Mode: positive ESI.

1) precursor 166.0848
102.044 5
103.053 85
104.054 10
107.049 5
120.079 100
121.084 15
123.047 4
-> Best structure, with high confidence: Phenylalanine, NC(Cc1ccccc1)C(=O)O (C9H11NO2, [M+H]+). Class: Carboxylic acids and derivatives. Estimated probability 0.91. Retention 0.4 min.
Structure candidates for C9H11NO2 [M+H]+, most likely first: Phenylalanine, NC(Cc1ccccc1)C(=O)O, p=91% | other, p=9%
Peak assignments: 120.079 C8H10N+ phenylalanine immonium | 107.049 C7H7O+ (C2H5NO lost) | 103.053 C8H7+ (CH5NO2 lost)

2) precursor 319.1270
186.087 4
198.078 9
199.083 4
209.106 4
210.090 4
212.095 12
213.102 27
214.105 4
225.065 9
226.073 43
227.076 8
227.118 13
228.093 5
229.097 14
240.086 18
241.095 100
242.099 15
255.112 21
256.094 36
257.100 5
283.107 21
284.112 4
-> C16H19N2O5+; most likely C16H18N2O5 as [M+H]+. No structure assigned. Estimated probability 0.94. Retention 3.3 min.
Structure candidates for C16H18N2O5 [M+H]+, most likely first: C=CC1=C(C)C(O)(C=C2NC(=O)C(CCC(=O)O)=C2C)NC1=O, p=10% | C=CC1=C(C)C(=O)NC1(O)C=C1NC(=O)C(CCC(=O)O)=C1C, p=8% | C=CC1=C(C)C(=O)NC1=CC1(O)NC(=O)C(CCC(=O)O)=C1C, p=5% | other, p=77%
Peak assignments: 283.107 C16H15N2O3+ (2 H2O lost) | 256.094 C15H14NO3+ (CH5NO2 lost) | 255.112 C15H15N2O2+ (CH2O2 + H2O lost) | 240.086 C11H14NO5+ (C5H5N lost) | 229.097 C13H13N2O2+ (C3H6O3 lost) | 227.118 C14H15N2O+ (C2H4O4 lost) | 225.065 C13H9N2O2+ (C3H10O3 lost) | 213.102 C13H13N2O+

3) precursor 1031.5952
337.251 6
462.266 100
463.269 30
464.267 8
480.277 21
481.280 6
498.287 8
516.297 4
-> Composition C52H91N2O14S2+; not identified further. Estimated probability 1.00. Retention 3.8 min.
Structure candidates for C26H45NO7S [2M+H]+, most likely first: Taurocholic acid, CC(CCC(=O)NCCS(=O)(=O)O)C1CCC2C3C(O)CC4CC(O)CCC4(C)C3CC(O)C12C, p=30% | CC1CC(O)CC2CC(O)C3C(CC(O)C4(C)C(C(C)CCC(=O)NCCS(=O)(=O)O)CCC34)C12, p=3% | other, p=67%

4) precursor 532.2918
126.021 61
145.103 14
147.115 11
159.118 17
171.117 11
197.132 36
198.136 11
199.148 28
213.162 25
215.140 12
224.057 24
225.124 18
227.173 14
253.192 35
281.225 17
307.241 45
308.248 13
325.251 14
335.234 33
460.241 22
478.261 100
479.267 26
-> C26H46NO8S+; most likely C26H45NO8S as [M+H]+. No structure assigned. Class: Steroids and steroid derivatives. Estimated probability 0.90. Retention 4.0 min.
Structure candidates for C26H45NO8S [M+H]+, most likely first: CC(CC(O)C(=O)NCCS(=O)(=O)O)C1CCC2C3C(O)CC4CC(O)CCC4(C)C3CC(O)C12C, p=45% | CC(CC(O)C(=O)NCCS(=O)(=O)O)C1CC(O)C2C3C(O)CC4CC(O)CCC4(C)C3CCC12C, p=7% | other, p=48%
Peak assignments: 478.261 C26H40NO5S+ (3 H2O lost) | 335.234 C24H31O+ | 325.251 C23H33O+ | 307.241 C23H31+ | 281.225 C21H29+ | 224.057 C7H14NO5S+ | 213.162 C16H21+ | 199.148 C15H19+ | 197.132 C15H17+ | 171.117 C13H15+ | 159.118 C12H15+ | 145.103 C8H17S+ | 126.021 C2H8NO3S+

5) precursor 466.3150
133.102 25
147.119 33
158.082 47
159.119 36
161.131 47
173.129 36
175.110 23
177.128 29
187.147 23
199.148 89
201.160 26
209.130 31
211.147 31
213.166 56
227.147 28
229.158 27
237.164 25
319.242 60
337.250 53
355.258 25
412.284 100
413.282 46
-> Composition C26H44NO6+; not identified further. Estimated probability 0.99. Retention 4.0 min.
Peak assignments: 412.284 C26H38NO3+ (3 H2O lost) | 337.250 C24H33O+ | 319.242 C24H31+ | 237.164 C18H21+ | 229.158 C16H21O+ | 211.147 C16H19+ | 209.130 C16H17+ | 199.148 C15H19+ | 187.147 C14H19+ | 177.128 C12H17O+ | 175.110 C12H15O+ | 161.131 C12H17+ | 158.082 C7H12NO3+ | 133.102 C10H13+

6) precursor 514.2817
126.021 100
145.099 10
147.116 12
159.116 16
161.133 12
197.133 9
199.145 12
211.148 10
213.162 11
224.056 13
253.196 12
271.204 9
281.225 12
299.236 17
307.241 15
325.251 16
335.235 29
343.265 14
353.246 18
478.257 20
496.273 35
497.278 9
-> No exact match. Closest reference: taurohyocholic acid, CC(CCC(=O)NCCS(=O)(=O)O)C1CCC2C3C(O)C(O)C4CC(O)CCC4(C)C3CCC12C ([M+H-H2O]+ 498.2884), shifted by +15.9949 (+O). (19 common, 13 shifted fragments) That gives C26H44NO7S+. The scaffold is a hypothesis. Retention 4.1 min.
Peak assignments: 496.273 C26H42NO6S+ (H2O lost) | 478.257 C26H40NO5S+ (2 H2O lost) | 353.246 C24H33O2+ | 335.235 C24H31O+ | 325.251 C23H33O+ | 213.162 C16H21+ | 211.148 C16H19+ | 197.133 C15H17+ | 161.133 C12H17+ | 159.116 C12H15+ | 147.116 C11H15+ | 126.021 C2H8NO3S+

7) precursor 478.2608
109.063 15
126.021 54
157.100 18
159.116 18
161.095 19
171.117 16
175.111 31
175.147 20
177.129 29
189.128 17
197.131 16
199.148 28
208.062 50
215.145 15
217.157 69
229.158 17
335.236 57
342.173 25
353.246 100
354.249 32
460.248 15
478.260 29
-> C26H40NO5S+; most likely C26H39NO5S as [M+H]+. No structure assigned. Estimated probability 0.90. Retention 4.9 min.
Structure candidates, most likely first: CC(CCC(=O)NCCS(=O)(=O)O)C1CCC2C3C=CC4=CC(=O)CCC4(C)C3CCC12C as [M+H]+ (in silico), p=17% | CC(CCC(=O)NCCS(=O)(=O)O)C1CCC2C3C(O)CC4=CC(=O)CCC4(C)C3CCC12C as [M+H-H2O]+, p=6% | other, p=77%
Peak assignments: 478.260 precursor | 460.248 C26H38NO4S+ (H2O lost) | 353.246 C24H33O2+ | 335.236 C24H31O+ | 229.158 C16H21O+ | 217.157 C15H21O+ | 215.145 C12H23OS+ | 199.148 C15H19+ | 197.131 C15H17+ | 189.128 C13H17O+ | 177.129 C12H17O+ | 175.147 C13H19+ | 175.111 C12H15O+ | 171.117 C13H15+ | 161.095 C11H13O+ | 159.116 C12H15+ | 157.100 C12H13+ | 126.021 C2H8NO3S+

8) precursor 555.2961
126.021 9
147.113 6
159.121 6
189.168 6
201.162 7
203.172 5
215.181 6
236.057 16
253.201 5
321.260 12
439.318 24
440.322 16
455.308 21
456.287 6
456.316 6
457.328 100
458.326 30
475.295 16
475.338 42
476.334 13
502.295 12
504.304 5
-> C27H48NaO8S+; most likely C27H48O8S as [M+Na]+. No structure assigned. Estimated probability 0.93. Retention 5.0 min.
Peak assignments: 475.338 C27H48NaO5+ (SO3 lost) | 457.328 C27H46NaO4+ (H2O4S lost) | 439.318 C24H48NaO3S+ | 189.168 C11H25S+ | 159.121 C9H19S+

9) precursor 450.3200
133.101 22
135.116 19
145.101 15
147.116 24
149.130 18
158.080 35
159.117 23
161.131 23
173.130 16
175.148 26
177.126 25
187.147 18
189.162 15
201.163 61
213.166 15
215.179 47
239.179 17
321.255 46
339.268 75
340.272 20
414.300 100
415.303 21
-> Formula C26H43NO5, ion [M+H]+. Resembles Glycoursodeoxycholic acid (C12C(O)CC3CC(O)CCC3(C)C1CCC1(C)C(C(C)CCC(=O)NCC(=O)O)CCC21) but not peak for peak; possibly an isomer. The spectrum does not separate it from glycodeoxycholic acid (CC(CCC(=O)NCC(=O)O)C1CCC2C3CCC4CC(O)CCC4(C)C3CC(O)C12C). Retention 5.0 min.
Peak assignments: 414.300 C26H40NO3+ (2 H2O lost) | 339.268 C24H35O+ | 321.255 C24H33+ | 239.179 C18H23+ | 215.179 C16H23+ | 201.163 C15H21+ | 189.162 C14H21+ | 187.147 C14H19+ | 177.126 C12H17O+ | 175.148 C13H19+ | 161.131 C12H17+ | 159.117 C12H15+ | 158.080 C7H12NO3+ | 147.116 C11H15+ | 145.101 C11H13+ | 135.116 C10H15+ | 133.101 C10H13+

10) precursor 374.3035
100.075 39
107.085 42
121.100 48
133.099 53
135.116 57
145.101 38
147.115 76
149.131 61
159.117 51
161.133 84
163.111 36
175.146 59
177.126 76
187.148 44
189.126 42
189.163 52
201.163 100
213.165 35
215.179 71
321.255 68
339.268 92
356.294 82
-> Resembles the [M+H-H2O]+ spectrum of glycodeoxycholic acid (CC(CCC(=O)NCC(=O)O)C1CCC2C3CCC4CC(O)CCC4(C)C3CC(O)C12C, m/z 432.3108); the precursor differs by -C2H2O2. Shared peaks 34, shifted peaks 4. Ion formula C24H40NO2+. The link is tentative. Retention 5.1 min.
Peak assignments: 356.294 C24H38NO+ (H2O lost) | 339.268 C24H35O+ (H2O + NH3 lost) | 321.255 C24H33+ (2 H2O + NH3 lost) | 215.179 C16H23+ | 213.165 C16H21+ | 201.163 C15H21+ | 189.163 C14H21+ | 189.126 C13H17O+ | 187.148 C14H19+ | 177.126 C12H17O+ | 175.146 C13H19+ | 161.133 C12H17+ | 159.117 C12H15+ | 149.131 C11H17+ | 145.101 C11H13+ | 135.116 C10H15+ | 121.100 C9H13+ | 107.085 C8H11+ | 100.075 C5H10NO+

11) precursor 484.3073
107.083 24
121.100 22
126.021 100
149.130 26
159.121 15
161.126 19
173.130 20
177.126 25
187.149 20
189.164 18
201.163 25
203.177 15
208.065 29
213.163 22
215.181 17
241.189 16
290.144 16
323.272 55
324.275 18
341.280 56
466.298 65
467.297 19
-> Putatively Taurolithocholic acid (C26H45NO5S, [M+H]+): CC(CCC(=O)NCCS(=O)(=O)O)C1CCC2C3CCC4CC(O)CCC4(C)C3CCC12C. Retention 5.3 min.
Peak assignments: 466.298 C26H44NO4S+ (H2O lost) | 323.272 C24H35+ | 290.144 C13H24NO4S+ | 213.163 C16H21+ | 208.065 C7H14NO4S+ from *C(C)CCC(=O)NCCS(=O)(=O)O | 201.163 C15H21+ | 189.164 C14H21+ | 187.149 C14H19+ | 177.126 C12H17O+ | 159.121 C9H19S+ | 126.021 C2H8NO3S+ | 121.100 C9H13+

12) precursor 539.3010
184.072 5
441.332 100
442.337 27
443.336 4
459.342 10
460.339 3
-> C27H48NaO7S+; most likely C27H48O7S as [M+Na]+. No structure assigned. Estimated probability 0.98. Retention 5.5 min.
Peak assignments: 459.342 C27H48NaO4+ (SO3 lost) | 441.332 C27H46NaO3+ (H2O4S lost)

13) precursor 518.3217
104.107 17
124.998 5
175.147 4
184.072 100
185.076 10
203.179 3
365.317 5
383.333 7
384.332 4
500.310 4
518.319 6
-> lysophosphatidylcholine; LPC 18:3; C26H48NO7P; [M+H]+. Double-bond position and branching are not determined. Retention 5.5 min.
Peak assignments: 518.319 precursor | 365.317 C20H46O3P+ | 184.072 C5H15NO4P+ | 124.998 C2H6O4P+ | 104.107 C5H14NO+

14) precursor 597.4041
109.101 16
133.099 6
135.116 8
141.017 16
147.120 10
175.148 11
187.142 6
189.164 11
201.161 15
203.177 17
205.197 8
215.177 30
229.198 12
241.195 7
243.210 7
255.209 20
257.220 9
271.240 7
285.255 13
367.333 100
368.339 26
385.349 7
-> C33H57O9+; most likely C33H56O9 as [M+H]+. No structure assigned. Class: Steroids and steroid derivatives. Estimated probability 0.94. Retention 5.7 min.
Peak assignments: 385.349 C27H45O+ | 367.333 C27H43+ | 285.255 C21H33+ | 271.240 C20H31+ | 255.209 C19H27+ | 243.210 C18H27+ | 241.195 C18H25+ | 189.164 C14H21+ | 175.148 C13H19+ | 141.017 C6H5O4+ | 135.116 C10H15+ | 133.099 C10H13+ | 109.101 C8H13+

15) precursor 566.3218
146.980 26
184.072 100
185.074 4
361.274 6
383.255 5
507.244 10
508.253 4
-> Composition C28H50NNaO7P+; not identified further. Estimated probability 1.00. Retention 5.7 min.
Peak assignments: 507.244 C25H41NaO7P+ (C3H9N lost) | 146.980 C2H5NaO4P+

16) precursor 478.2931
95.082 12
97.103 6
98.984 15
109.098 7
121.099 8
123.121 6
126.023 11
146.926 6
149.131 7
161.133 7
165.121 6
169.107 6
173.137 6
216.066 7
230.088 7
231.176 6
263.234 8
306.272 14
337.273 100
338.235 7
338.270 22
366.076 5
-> Lipid: LPE 18:2 (C23H44NO7P, [M+H]+). Retention 5.7 min.
Peak assignments: 338.270 C20H36NO3+ | 337.273 C21H37O3+ | 263.234 C18H31O+ | 231.176 C16H23O+ | 216.066 C12H10NO3+ | 161.133 C12H17+ | 149.131 C11H17+ | 98.984 H4O4P+

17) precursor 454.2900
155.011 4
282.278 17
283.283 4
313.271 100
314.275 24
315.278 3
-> Lipid: LPE 16:0 (C21H44NO7P, [M+H]+). Retention 5.8 min.
Peak assignments: 313.271 C19H37O3+ | 282.278 C18H36NO+ | 155.011 C3H8O5P+

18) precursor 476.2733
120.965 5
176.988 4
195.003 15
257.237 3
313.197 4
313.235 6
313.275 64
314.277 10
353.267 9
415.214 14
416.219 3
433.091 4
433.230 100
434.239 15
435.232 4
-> C21H44NO7P, [M+Na]+: LPE 16:0 or an isomer (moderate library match). Branching and the place of the chain on the backbone are not determined. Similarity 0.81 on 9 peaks. Retention 5.9 min.
Peak assignments: 433.230 C19H39NaO7P+ (C2H5N lost) | 353.267 C19H38NaO4+ | 313.275 C19H37O3+ | 195.003 C3H9NaO6P+

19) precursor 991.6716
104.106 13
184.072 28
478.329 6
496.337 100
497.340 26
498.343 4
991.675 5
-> Composition C48H101N2O14P2+; not identified further. Class: Glycerophospholipids. Estimated probability 0.98. Retention 5.9 min.
Peak assignments: 991.675 precursor | 184.072 C5H15NO4P+ | 104.106 C5H14NO+

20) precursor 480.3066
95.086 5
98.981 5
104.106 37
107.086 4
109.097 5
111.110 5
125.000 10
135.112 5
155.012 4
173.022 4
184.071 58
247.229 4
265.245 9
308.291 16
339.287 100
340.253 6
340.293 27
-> Composition C23H47NO7P+; not identified further. Class: Glycerophospholipids. Estimated probability 1.00. Retention 6.0 min.
Peak assignments: 339.287 C21H39O3+ | 184.071 C5H15NO4P+ | 125.000 C2H6O4P+ | 104.106 C5H14NO+ | 95.086 C7H11+

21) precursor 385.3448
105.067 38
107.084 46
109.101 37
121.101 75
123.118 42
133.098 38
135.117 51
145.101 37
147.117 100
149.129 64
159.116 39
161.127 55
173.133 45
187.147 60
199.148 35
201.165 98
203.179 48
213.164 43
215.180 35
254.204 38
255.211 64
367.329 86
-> Composition C27H45O+; not identified further. Estimated probability 0.99. Retention 6.1 min.
Structure candidates, most likely first: Vitamin D3, C=C1CCC(O)CC1=CC=C1CCCC2(C)C1CCC2C(C)CCCC(C)C as [M+H]+, p=4% | 15alpha-Hydroxycholestene, CC(C)CCCC(C)C1CC(O)C2=C3CCC4CC(O)CCC4(C)C3CCC21C as [M+H-H2O]+, p=3% | CC(C)CCCC(C)C1CC(O)C2C3C(O)CC4CC(O)CCC4(C)C3CCC12C as [M+H-2H2O]+ (in silico), p=3% | CC(C)CCCC(C)C1C(O)CC2C3C(O)CC4CC(O)CCC4(C)C3CCC21C as [M+H-2H2O]+ (in silico), p=3% | other, p=87%
Peak assignments: 255.211 C19H27+ | 215.180 C16H23+ | 213.164 C16H21+ | 203.179 C15H23+ | 201.165 C15H21+ | 199.148 C15H19+ | 187.147 C14H19+ | 173.133 C13H17+ | 159.116 C12H15+ | 147.117 C11H15+ | 145.101 C11H13+ | 135.117 C10H15+ | 123.118 C9H15+ | 121.101 C9H13+ | 109.101 C8H13+ | 107.084 C8H11+

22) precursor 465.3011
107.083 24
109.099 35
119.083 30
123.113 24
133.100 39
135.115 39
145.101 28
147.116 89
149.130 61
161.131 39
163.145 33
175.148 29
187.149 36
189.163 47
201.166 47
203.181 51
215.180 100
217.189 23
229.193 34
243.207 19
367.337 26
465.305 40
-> C27H45O4S+; most likely C27H48O6S as [M+H-2H2O]+. No structure assigned. Estimated probability 0.90. Retention 6.1 min.
Structure candidates for C27H48O6S [M+H-2H2O]+, most likely first: CC(C)C(CCC(C)C1CCC2C3C(O)CC4CC(O)CCC4(C)C3CCC12C)OS(=O)(=O)O, p=17% | CC(CCCC(C)C1CCC2C3C(O)CC4CC(O)CCC4(C)C3CCC12C)COS(=O)(=O)O (in silico), p=8% | other, p=75%
Peak assignments: 465.305 precursor | 367.337 C27H43+ (H2O4S lost) | 229.193 C17H25+ | 215.180 C16H23+ | 203.181 C12H27S+ | 201.166 C12H25S+ | 189.163 C14H21+ | 187.149 C14H19+ | 175.148 C13H19+ | 161.131 C12H17+ | 147.116 C11H15+ | 145.101 C11H13+ | 135.115 C10H15+ | 133.100 C10H13+

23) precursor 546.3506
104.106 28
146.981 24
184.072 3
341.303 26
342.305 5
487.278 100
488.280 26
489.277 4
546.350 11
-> [M+Na]+ of LPC 18:0, C26H54NO7P; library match, given at the level the spectrum supports. The spectrum gives chain length, not branching or attachment site. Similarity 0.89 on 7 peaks. Retention 6.4 min.
Peak assignments: 546.350 precursor | 487.278 C23H45NaO7P+ (C3H9N lost) | 341.303 C21H41O3+ | 146.981 C2H5NaO4P+ | 104.106 C5H14NO+

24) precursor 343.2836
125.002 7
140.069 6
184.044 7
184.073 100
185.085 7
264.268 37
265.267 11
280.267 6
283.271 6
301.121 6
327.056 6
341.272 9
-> No confident match or formula. Retention 6.5 min.

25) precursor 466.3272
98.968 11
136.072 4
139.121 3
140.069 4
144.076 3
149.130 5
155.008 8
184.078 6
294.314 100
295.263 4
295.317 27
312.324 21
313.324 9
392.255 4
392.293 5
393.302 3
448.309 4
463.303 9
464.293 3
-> C23H49NO6P+; most likely C23H48NO6P as [M+H]+. No structure assigned. Estimated probability 0.94. Retention 6.6 min.
Structure candidates for C23H48NO6P [M+H]+, most likely first: CCCCCCCCC=CCCCCCCCCNCCOP(=O)(O)OCC(O)CO (in silico), p=9% | other, p=91%
Peak assignments: 392.293 C20H43NO4P+ (C3H6O2 lost) | 312.324 C20H42NO+ | 295.263 C19H35O2+ | 294.314 C20H40N+

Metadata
Source given for the study: animalia
Mass spectrometer: maXis
Preparation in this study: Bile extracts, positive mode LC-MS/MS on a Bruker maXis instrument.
Method: positive mode LC-MS/MS, maXis
Material: bile
Data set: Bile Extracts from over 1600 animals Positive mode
